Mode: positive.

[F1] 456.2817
86.0969 100 "C5H12N+"
116.0709 22 "C5H10NO2+"
141.1020 10 "C7H13N2O+"
155.1179 8 "C8H15N2O+"
183.1127 14 "C9H15N2O2+"
200.1394 77 "C9H18N3O2+"
228.1342 39 "C10H18N3O3+"
229.1543 19 "C11H21N2O3+"
236.1760 5 "C13H22N3O+"
282.1808 17 "C14H24N3O3+"
323.2069 12
324.1920 8 "C16H26N3O4+"
341.2186 49 "C16H29N4O4+"
Identity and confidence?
Likely formula C21H37N5O6 ([M+H]+, ion C21H38N5O6+). Confidence 0.98. Observed at 4.7 min.

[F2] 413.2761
86.0970 22 "C5H12N+"
157.1335 13 "C8H17N2O+"
185.1284 8 "C9H17N2O2+"
229.1547 100 "C11H21N2O3+"
Which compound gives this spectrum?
Likely formula C20H36N4O5 ([M+H]+, ion C20H37N4O5+). Confidence 0.98. Observed at 4.7 min.

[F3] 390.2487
85.0286 2 "C4H5O2+"
100.1124 3 "C6H14N+"
109.1014 6 "C8H13+"
144.1018 9 "C7H14NO2+"
229.1443 2 "C12H21O4+"
236.1492 45 "C10H22NO5+"
372.2381 20 "C19H34NO6+ (loss of H2O)"
390.2486 100 "C19H36NO7+ (precursor)"
Best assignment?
Formula only (level 4): C19H35NO7, [M+H]+. Observed at 4.8 min.

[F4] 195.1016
85.1018 11
93.0704 5 "C7H9+"
107.0858 11 "C8H11+ (loss of C3H4O3)"
121.1018 5 "C9H13+ (loss of C2H2O3)"
125.0962 25 "C8H13O+ (loss of C3H2O2)"
135.0807 5 "C9H11O+ (loss of C2H4O2)"
149.0960 7 "C10H13O+ (loss of CH2O2)"
153.0910 100 "C9H13O2+ (loss of C2H2O)"
195.1014 18 "C11H15O3+ (precursor)"
Identity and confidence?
Ion formula C11H15O3+; adduct and structure open. Confidence 1.00. Observed at 5.6 min.

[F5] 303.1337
212.1071 5 "C14H14NO+ (loss of C2H5NO3)"
215.0820 5 "C12H11N2O2+ (loss of C4H8O2)"
228.0888 4
229.0984 4 "C13H13N2O2+ (loss of C3H6O2)"
229.1335 21 "C14H17N2O+ (loss of C2H2O3)"
243.1127 25 "C14H15N2O2+ (loss of C2H4O2)"
257.1282 100 "C15H17N2O2+ (loss of CH2O2)"
285.1231 85 "C16H17N2O3+ (loss of H2O)"
303.1332 12 "C16H19N2O4+ (precursor)"
What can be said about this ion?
Ion formula C16H19N2O4+; adduct and structure open. Confidence 1.00. Observed at 5.8 min.

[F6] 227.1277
81.0704 5 "C6H9+"
83.0861 15 "C6H11+"
90.9771 25
91.0547 21 "C7H7+"
93.0704 8 "C7H9+"
95.0496 31 "C6H7O+"
101.0237 6 "C4H5O3+"
107.0859 44 "C8H11+"
109.0651 25 "C7H9O+"
109.1015 11 "C8H13+"
111.0807 100 "C7H11O+"
119.0342 7 "C4H7O4+"
125.0963 15 "C8H13O+"
135.0804 13 "C9H11O+ (loss of C3H8O3)"
137.0597 8 "C8H9O2+ (loss of C4H10O2)"
149.0960 11 "C10H13O+ (loss of C2H6O3)"
151.0751 9 "C9H11O2+ (loss of C3H8O2)"
153.0910 72 "C9H13O2+ (loss of C3H6O2)"
155.0703 11 "C8H11O3+ (loss of C4H8O)"
167.1065 6 "C10H15O2+ (loss of C2H4O2)"
169.0859 95 "C9H13O3+ (loss of C3H6O)"
177.0910 6 "C11H13O2+ (loss of CH6O2)"
185.1172 20 "C10H17O3+ (loss of C2H2O)"
195.1015 70 "C11H15O3+ (loss of CH4O)"
Best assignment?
Ion formula C12H19O4+; adduct and structure open. Confidence 1.00. Observed at 5.6 min.

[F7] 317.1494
152.0706 8 "C8H10NO2+"
229.1336 100 "C14H17N2O+ (loss of C3H4O3)"
243.1504 5 "C15H19N2O+ (loss of C2H2O3)"
255.1490 11 "C16H19N2O+ (loss of CH2O3)"
257.1284 45 "C15H17N2O2+ (loss of C2H4O2)"
271.1440 41 "C16H19N2O2+ (loss of CH2O2)"
289.1545 46 "C16H21N2O3+ (loss of CO)"
299.1387 25 "C17H19N2O3+ (loss of H2O)"
Identity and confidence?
Likely formula C17H20N2O4 ([M+H]+, ion C17H21N2O4+). Confidence 0.86. Observed at 6.0 min.
Structure candidates for C17H20N2O4 [M+H]+, most likely first: CCC1=C(C)C(=O)NC1=Cc1[nH]c(C=O)c(CCC(=O)O)c1C (in silico) 11%; CCC1=C(C)C(=Cc2[nH]c(C=O)c(CCC(=O)O)c2C)NC1=O (in silico) 5%; not listed 84%

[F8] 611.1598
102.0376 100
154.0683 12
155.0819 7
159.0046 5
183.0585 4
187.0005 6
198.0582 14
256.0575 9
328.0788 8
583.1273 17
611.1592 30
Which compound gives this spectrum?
No annotation. Observed at 5.4 min.

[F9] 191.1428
79.0547 4 "C6H7+"
81.0704 5 "C6H9+"
91.0546 6 "C7H7+"
93.0703 6 "C7H9+ (loss of C6H10O)"
95.0495 9 "C6H7O+ (loss of C7H12)"
95.0859 9 "C7H11+ (loss of C6H8O)"
105.0702 13 "C8H9+ (loss of C5H10O)"
107.0859 16 "C8H11+ (loss of C5H8O)"
109.0651 68 "C7H9O+ (loss of C6H10)"
109.1015 74 "C8H13+ (loss of C5H6O)"
117.0699 4 "C9H9+ (loss of C4H10O)"
119.0856 5 "C9H11+ (loss of C4H8O)"
121.1015 11 "C9H13+ (loss of C4H6O)"
123.0806 12 "C8H11O+ (loss of C5H8)"
131.0856 41 "C10H11+ (loss of C3H8O)"
133.1013 16 "C10H13+ (loss of C3H6O)"
135.0805 100 "C9H11O+ (loss of C4H8)"
145.1012 10 "C11H13+ (loss of C2H6O)"
147.1169 7 "C11H15+ (loss of C2H4O)"
149.0962 12 "C10H13O+ (loss of C3H6)"
158.1090 6
173.1325 47 "C13H17+ (loss of H2O)"
191.1430 83 "C13H19O+ (precursor)"
Annotation?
Ion formula C13H19O+; adduct and structure open. Confidence 1.00. Observed at 6.3 min.

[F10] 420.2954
80.9485 2
144.1024 6 "C7H14NO2+"
236.1492 43 "C10H22NO5+"
402.2851 12 "C21H40NO6+ (loss of H2O)"
420.2955 100 "C21H42NO7+ (precursor)"
What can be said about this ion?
Formula C21H41NO7 ([M+H]+), rings plus double bonds: 2. No structure assigned. Observed at 5.6 min.

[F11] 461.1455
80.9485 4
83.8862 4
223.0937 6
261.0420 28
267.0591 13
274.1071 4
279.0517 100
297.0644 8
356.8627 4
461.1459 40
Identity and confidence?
No confident match or formula. Observed at 5.8 min.

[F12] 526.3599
86.0969 24 "C5H12N+"
157.1334 15 "C8H17N2O+"
183.1490 100 "C10H19N2O+"
185.1290 5 "C9H17N2O2+"
211.1439 66 "C11H19N2O2+"
245.1857 17 "C12H25N2O3+"
282.1814 9 "C14H24N3O3+"
342.2383 75 "C17H32N3O4+"
What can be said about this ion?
Likely formula C26H47N5O6 ([M+H]+, ion C26H48N5O6+). Confidence 0.99. Observed at 5.7 min.

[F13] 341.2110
79.0548 5 "C6H7+"
80.9486 7
81.0705 13 "C6H9+"
91.0548 5 "C7H7+"
93.0702 17 "C7H9+"
95.0496 28 "C6H7O+"
105.0702 40 "C8H9+"
107.0858 8 "C8H11+"
119.0856 12 "C9H11+"
121.0647 12 "C8H9O+"
123.0805 7 "C8H11O+"
133.0646 9 "C9H9O+"
133.1012 26 "C10H13+"
135.0804 7 "C9H11O+"
137.0961 5 "C9H13O+"
143.0854 9 "C11H11+"
145.1012 10 "C11H13+"
147.0802 7 "C10H11O+"
151.0755 15 "C9H11O2+"
155.0859 5 "C12H11+"
157.1009 13 "C12H13+"
159.1168 6 "C12H15+"
161.0962 25 "C11H13O+"
165.0912 6 "C10H13O2+"
169.1008 6 "C13H13+"
173.0964 7 "C12H13O+"
177.0897 6
195.1166 8 "C15H15+"
197.1325 9 "C15H17+"
203.1436 8 "C14H19O+"
213.1274 7 "C15H17O+"
221.1333 6 "C17H17+"
257.1542 6 "C17H21O2+ (loss of C5H8O)"
285.1481 6 "C18H21O3+ (loss of C4H8)"
313.2161 8 "C21H29O2+ (loss of CO)"
341.2106 100 "C22H29O3+ (precursor)"
What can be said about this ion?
Ion formula C22H29O3+; adduct and structure open. Confidence 1.00. Observed at 6.1 min.

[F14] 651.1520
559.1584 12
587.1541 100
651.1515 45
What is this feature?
No annotation. Observed at 6.3 min.

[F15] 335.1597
229.1336 12 "C14H17N2O+"
243.1127 10 "C14H15N2O2+ (loss of C3H8O3)"
257.1284 100 "C15H17N2O2+ (loss of C2H6O3)"
259.1439 5 "C15H19N2O2+ (loss of C2H4O3)"
267.0579 10
285.1232 64 "C16H17N2O3+ (loss of CH6O2)"
303.1337 44 "C16H19N2O4+ (loss of CH4O)"
Best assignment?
Likely formula C17H22N2O5 ([M+H]+, ion C17H23N2O5+). Confidence 0.93. Observed at 5.8 min.

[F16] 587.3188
86.0969 15 "C5H12N+"
87.0558 48 "C3H7N2O+"
120.0806 4 "C8H10N+"
166.0863 5 "C9H12NO2+"
167.0818 13 "C8H11N2O2+"
183.1493 24 "C10H19N2O+"
184.1083 7 "C8H14N3O2+"
195.0767 10 "C9H11N2O3+"
211.1443 28 "C11H19N2O2+"
212.1028 42 "C9H14N3O3+"
263.1389 100 "C14H19N2O3+"
301.1179 22 "C16H17N2O4+"
307.1757 6 "C14H27O7+"
308.1606 7 "C15H22N3O4+"
325.1883 23 "C15H25N4O4+"
343.1282 27
359.1718 6 "C18H23N4O4+"
360.1557 10 "C18H22N3O5+"
377.1814 12 "C18H25N4O5+"
474.2325 7
587.3188 41 "C29H43N6O7+ (precursor)"
Which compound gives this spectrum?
Likely formula C29H42N6O7 ([M+H]+, ion C29H43N6O7+). Confidence 0.95. Observed at 5.1 min.

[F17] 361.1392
178.0862 11 "C10H12NO2+"
185.1073 6 "C12H13N2+"
199.1227 8 "C13H15N2+"
200.0940 7
213.1026 7 "C13H13N2O+"
227.1181 16 "C14H15N2O+"
241.0974 4 "C14H13N2O2+"
255.1124 46 "C15H15N2O2+"
271.1076 4 "C15H15N2O3+ (loss of C3H6O3)"
273.1230 100 "C15H17N2O3+ (loss of C3H4O3)"
283.1073 38 "C16H15N2O3+ (loss of C2H6O3)"
297.1227 4
301.1178 48 "C16H17N2O4+ (loss of C2H4O2)"
315.1342 12 "C17H19N2O4+ (loss of CH2O2)"
333.1439 16 "C17H21N2O5+ (loss of CO)"
343.1276 11
361.1357 27 "C18H21N2O6+ (precursor)"
Identity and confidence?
Likely formula C18H20N2O6 ([M+H]+, ion C18H21N2O6+). Confidence 0.97. Observed at 5.3 min.
Structure candidates for C18H20N2O6 [M+H]+, most likely first: CC1=C(CCC(=O)O)C(=Cc2[nH]c(C=O)c(C)c2CCC(=O)O)NC1=O (in silico) 9%; Cc1c(-c2[nH]c(C=O)c(CCC(=O)O)c2C)[nH]c(C=O)c1CCC(=O)O (in silico) 3%; Cc1c(C=O)[nH]c(-c2[nH]c(C=O)c(C)c2CCC(=O)O)c1CCC(=O)O (in silico) 3%; not listed 85%

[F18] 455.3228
86.0969 51 "C5H12N+"
98.0606 7 "C5H8NO+"
183.1493 100 "C10H19N2O+"
211.1441 75 "C11H19N2O2+"
245.1857 20 "C12H25N2O3+"
324.2282 15 "C17H30N3O3+"
342.2383 37 "C17H32N3O4+"
455.3229 32 "C23H43N4O5+ (precursor)"
What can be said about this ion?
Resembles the [M+H]+ spectrum of diprotin A (CCC(C)C(N)C(=O)N1CCCC1C(=O)NC(C(=O)O)C(C)CC, m/z 342.2387); the precursor differs by +C6H11NO. So [M+H]+ of C23H42N4O5. Probably a leucine or isoleucine residue added; the site is not known. The link is tentative. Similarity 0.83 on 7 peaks. Observed at 5.6 min.

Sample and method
Source given for the study: environmental samples
Instrument: Q Exactive
Study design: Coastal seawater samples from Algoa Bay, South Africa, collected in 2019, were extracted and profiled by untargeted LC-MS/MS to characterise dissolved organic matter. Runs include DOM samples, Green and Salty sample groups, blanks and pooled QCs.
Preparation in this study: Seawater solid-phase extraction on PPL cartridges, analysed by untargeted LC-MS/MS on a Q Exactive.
Extract: PPL solid-phase extraction
Material: coastal sea water DOM
Data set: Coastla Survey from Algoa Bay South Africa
